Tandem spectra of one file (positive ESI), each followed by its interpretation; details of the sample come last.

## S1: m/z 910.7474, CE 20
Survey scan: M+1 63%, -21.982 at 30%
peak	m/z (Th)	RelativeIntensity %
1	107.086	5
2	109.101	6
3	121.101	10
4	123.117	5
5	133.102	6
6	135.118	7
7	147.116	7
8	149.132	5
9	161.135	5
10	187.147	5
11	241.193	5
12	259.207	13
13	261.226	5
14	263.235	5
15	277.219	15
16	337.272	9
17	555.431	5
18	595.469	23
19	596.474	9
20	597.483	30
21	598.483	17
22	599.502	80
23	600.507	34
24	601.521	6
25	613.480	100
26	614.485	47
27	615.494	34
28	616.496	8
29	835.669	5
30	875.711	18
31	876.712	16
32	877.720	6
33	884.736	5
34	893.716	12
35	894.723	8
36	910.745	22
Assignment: The ion is C57H100NO7+. (p = 1.00). RT 6.8 min.

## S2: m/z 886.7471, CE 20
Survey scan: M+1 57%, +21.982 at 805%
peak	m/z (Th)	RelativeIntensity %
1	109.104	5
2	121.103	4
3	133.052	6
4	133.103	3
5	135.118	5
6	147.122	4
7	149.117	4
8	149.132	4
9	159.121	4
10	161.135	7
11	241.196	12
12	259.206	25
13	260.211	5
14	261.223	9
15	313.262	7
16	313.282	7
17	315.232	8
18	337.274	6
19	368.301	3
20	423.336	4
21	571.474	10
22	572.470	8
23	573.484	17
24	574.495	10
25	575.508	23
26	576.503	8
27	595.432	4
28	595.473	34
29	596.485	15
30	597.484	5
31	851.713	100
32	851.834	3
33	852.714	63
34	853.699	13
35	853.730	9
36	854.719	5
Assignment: Fragment formulas: 852.714 C54H94NO6+, 851.713 C55H95O6+, 575.508 C37H67O4+, 571.474 C37H63O4+, 259.206 C18H27O+, 241.196 C18H25+. The ion is C55H100NO7+. (p = 0.93). RT 6.7 min.

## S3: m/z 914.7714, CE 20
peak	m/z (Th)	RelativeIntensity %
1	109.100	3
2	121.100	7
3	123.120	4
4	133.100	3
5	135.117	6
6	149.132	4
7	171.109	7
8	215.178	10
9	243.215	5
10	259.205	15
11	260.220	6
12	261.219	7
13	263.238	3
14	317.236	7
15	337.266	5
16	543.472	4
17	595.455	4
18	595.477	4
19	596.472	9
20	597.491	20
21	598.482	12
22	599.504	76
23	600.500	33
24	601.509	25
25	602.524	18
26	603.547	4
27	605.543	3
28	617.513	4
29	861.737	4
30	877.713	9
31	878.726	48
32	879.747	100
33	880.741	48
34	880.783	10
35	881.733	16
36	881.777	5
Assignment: The ion is C57H104NO7+. (p = 1.00). RT 6.8 min.

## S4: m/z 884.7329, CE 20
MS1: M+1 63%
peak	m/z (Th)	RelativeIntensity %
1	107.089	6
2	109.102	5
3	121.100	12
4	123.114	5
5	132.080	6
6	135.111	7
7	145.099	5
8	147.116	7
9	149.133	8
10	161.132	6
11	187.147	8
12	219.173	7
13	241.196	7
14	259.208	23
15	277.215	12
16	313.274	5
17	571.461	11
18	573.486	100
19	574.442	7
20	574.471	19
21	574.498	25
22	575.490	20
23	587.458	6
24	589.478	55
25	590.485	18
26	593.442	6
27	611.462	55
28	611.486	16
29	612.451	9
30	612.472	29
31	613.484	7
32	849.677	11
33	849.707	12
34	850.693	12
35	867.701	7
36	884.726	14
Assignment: The ion is C55H98NO7+. (p = 1.00). RT 6.8 min.

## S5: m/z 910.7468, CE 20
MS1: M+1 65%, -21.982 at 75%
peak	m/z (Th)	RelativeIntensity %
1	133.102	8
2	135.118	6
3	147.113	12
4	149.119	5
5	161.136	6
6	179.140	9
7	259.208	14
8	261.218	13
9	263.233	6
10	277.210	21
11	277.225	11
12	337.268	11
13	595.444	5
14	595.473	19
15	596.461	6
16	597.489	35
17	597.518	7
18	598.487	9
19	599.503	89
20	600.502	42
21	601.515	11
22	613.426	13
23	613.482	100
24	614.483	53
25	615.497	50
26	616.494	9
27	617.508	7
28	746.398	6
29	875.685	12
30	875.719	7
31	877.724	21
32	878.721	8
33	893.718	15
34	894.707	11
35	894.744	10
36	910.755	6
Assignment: The ion is C57H100NO7+. (p = 1.00). RT 6.8 min.

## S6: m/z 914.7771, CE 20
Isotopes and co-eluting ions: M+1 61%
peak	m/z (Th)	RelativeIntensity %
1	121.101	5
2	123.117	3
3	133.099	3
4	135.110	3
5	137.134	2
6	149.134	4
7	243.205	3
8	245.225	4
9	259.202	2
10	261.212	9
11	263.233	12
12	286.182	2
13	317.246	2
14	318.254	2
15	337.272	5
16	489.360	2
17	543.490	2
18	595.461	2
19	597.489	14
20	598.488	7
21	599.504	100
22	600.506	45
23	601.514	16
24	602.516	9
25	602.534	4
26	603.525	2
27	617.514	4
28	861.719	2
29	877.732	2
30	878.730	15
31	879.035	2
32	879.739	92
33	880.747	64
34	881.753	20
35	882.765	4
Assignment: The ion is C57H104NO7+. Class: Glycerolipids. (p = 1.00). RT 6.8 min.

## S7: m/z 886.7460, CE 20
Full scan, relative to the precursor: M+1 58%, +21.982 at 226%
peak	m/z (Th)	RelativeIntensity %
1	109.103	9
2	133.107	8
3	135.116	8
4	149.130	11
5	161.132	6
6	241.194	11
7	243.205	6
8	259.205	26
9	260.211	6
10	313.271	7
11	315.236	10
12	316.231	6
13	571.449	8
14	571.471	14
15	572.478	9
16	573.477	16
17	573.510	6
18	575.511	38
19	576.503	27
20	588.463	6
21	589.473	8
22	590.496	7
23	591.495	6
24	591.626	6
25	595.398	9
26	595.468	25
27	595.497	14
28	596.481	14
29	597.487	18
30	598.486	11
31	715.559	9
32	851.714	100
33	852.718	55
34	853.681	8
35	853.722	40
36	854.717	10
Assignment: The ion is C55H100NO7+. (p = 0.99). RT 6.7 min.

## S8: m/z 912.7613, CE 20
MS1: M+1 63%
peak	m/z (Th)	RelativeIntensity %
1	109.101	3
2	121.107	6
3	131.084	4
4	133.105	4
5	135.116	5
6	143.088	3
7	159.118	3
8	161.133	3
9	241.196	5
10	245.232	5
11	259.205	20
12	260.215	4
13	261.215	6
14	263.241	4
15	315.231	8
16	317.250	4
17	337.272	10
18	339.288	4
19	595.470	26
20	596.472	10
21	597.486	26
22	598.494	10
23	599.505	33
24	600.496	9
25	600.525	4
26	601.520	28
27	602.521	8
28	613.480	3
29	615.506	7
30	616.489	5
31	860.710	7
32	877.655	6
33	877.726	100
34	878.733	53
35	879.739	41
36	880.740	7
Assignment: Main product ions: 878.733 C56H96NO6+, 877.726 C57H97O6+. The ion is C57H102NO7+. (p = 0.99). RT 6.7 min.

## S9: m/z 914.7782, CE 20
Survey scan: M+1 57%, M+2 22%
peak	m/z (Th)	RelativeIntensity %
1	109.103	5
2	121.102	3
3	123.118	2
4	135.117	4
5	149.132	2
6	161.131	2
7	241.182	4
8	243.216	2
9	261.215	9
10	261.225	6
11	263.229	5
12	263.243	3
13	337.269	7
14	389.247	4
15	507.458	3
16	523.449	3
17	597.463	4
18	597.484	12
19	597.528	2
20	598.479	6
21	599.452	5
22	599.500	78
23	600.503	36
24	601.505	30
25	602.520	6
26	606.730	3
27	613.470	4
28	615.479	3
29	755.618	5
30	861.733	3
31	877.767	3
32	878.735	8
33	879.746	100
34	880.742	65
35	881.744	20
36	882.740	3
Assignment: The ion is C57H104NO7+. (p = 1.00). RT 6.8 min.

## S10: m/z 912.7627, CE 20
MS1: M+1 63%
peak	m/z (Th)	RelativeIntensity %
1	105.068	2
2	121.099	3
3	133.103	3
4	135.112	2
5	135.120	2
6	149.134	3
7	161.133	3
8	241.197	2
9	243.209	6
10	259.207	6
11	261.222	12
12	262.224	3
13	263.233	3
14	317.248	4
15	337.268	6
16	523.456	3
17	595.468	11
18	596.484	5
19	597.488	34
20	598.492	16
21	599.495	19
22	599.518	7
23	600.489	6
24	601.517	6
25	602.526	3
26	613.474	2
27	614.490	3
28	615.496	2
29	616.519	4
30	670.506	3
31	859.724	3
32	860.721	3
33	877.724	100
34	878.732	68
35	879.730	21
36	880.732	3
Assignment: Peaks explained: 878.732 C56H96NO6+, 877.724 C57H97O6+, 599.495 C35H67O7+, 597.488 C39H65O4+. The ion is C57H102NO7+. Class: Glycerolipids. (p = 0.99). RT 6.7 min.

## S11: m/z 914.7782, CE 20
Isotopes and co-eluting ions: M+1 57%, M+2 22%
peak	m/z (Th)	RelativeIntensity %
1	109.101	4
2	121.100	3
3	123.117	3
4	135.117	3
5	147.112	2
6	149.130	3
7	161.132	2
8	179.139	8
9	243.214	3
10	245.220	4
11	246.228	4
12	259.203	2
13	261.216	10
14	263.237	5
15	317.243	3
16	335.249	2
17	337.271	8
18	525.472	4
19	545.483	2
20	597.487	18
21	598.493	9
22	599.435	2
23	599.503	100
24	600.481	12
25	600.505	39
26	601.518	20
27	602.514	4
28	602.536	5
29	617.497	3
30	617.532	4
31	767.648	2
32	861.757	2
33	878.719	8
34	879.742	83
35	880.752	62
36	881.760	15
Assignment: The ion is C57H104NO7+. (p = 1.00). RT 6.8 min.

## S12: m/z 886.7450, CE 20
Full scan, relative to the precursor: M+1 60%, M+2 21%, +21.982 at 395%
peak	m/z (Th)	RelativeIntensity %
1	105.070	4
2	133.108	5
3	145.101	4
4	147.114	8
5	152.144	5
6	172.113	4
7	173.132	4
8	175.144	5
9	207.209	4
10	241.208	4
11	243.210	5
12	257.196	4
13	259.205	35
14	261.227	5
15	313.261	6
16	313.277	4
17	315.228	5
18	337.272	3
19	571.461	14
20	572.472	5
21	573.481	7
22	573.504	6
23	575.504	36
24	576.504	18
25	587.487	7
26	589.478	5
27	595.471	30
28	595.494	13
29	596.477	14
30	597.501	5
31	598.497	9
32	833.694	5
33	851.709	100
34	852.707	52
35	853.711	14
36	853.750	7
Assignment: Fragment formulas: 852.707 C54H94NO6+, 851.709 C55H95O6+, 575.504 C37H67O4+. The ion is C55H100NO7+. (p = 0.99). RT 6.7 min.

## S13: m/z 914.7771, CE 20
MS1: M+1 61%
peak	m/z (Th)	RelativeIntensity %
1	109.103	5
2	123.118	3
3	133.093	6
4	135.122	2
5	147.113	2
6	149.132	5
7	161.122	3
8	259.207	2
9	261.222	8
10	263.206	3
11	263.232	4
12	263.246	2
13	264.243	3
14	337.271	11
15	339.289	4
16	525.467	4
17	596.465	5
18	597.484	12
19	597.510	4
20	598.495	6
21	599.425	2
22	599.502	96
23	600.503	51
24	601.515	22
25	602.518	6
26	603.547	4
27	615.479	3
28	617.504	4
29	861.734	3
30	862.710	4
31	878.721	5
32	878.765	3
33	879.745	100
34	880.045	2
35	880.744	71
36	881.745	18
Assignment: Assigned ions: 880.744 C56H98NO6+, 879.745 C57H99O6+, 599.502 C39H67O4+. The ion is C57H104NO7+. (p = 1.00). RT 6.8 min.

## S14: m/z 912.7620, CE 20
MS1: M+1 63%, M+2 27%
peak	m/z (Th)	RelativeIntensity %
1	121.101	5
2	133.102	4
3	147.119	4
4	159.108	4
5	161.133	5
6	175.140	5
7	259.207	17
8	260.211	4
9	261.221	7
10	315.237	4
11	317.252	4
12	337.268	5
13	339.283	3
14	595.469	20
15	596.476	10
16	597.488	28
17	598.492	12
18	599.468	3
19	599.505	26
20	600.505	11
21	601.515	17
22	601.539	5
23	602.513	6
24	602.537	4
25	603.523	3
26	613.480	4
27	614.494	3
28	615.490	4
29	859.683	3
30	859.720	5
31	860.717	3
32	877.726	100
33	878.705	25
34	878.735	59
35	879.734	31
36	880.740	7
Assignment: The ion is C57H102NO7+. (p = 0.99). RT 6.7 min.

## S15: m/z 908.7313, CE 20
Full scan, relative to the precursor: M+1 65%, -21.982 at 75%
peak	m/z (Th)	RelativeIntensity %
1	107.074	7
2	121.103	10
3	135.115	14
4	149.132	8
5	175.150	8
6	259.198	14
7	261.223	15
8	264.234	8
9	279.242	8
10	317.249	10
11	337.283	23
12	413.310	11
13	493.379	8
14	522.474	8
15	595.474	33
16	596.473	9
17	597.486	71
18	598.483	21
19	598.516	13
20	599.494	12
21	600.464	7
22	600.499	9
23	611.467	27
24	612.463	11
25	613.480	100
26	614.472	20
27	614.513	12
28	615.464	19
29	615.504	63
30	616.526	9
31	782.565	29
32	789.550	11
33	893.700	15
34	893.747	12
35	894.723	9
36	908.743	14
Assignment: The ion is C55H99NNaO7+. This ion alone may not settle the call. (p = 0.91). RT 6.8 min.

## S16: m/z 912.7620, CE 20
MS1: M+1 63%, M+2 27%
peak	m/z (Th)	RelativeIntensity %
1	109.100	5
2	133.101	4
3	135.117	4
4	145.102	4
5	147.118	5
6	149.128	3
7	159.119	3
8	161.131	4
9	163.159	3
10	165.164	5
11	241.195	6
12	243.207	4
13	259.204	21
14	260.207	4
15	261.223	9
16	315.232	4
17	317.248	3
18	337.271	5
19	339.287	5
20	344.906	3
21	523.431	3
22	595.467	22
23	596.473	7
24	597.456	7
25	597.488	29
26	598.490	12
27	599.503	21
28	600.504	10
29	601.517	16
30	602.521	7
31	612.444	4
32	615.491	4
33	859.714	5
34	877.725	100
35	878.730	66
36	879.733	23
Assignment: Fragment formulas: 878.730 C56H96NO6+, 877.725 C57H97O6+, 597.488 C39H65O4+. The ion is C57H102NO7+. (p = 0.99). RT 6.7 min.

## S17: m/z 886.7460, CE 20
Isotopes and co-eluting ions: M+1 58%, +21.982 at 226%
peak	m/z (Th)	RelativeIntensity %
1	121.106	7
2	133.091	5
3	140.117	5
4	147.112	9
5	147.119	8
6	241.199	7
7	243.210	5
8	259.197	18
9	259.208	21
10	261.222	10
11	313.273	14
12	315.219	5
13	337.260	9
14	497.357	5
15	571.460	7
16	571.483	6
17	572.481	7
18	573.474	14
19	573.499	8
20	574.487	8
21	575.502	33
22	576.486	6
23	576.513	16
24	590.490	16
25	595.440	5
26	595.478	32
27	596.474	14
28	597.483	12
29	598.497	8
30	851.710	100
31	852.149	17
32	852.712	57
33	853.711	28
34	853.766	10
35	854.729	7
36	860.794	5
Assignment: Fragments: 852.712 C54H94NO6+, 851.710 C55H95O6+, 575.502 C37H67O4+, 259.208 C18H27O+. The ion is C55H100NO7+. (p = 0.98). RT 6.7 min.

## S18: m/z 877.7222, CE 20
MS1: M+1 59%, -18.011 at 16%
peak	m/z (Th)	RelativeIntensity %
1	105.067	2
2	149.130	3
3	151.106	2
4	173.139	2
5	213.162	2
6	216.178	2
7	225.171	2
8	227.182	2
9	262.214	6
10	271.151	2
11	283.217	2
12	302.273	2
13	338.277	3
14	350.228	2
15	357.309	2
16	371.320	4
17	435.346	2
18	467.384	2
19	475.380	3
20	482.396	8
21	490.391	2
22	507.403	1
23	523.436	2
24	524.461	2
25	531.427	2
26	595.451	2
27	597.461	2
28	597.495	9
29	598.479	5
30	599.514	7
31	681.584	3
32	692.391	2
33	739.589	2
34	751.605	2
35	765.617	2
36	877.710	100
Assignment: Unknown. RT 6.7 min.

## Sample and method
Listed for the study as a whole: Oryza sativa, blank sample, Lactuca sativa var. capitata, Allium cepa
Acquired on: Waters Xevo G2 Q-Tof
This injection: strain: B01167; tissue: seed; organism: Glycine soja; biomaterial provider: National BioResource Project
Study: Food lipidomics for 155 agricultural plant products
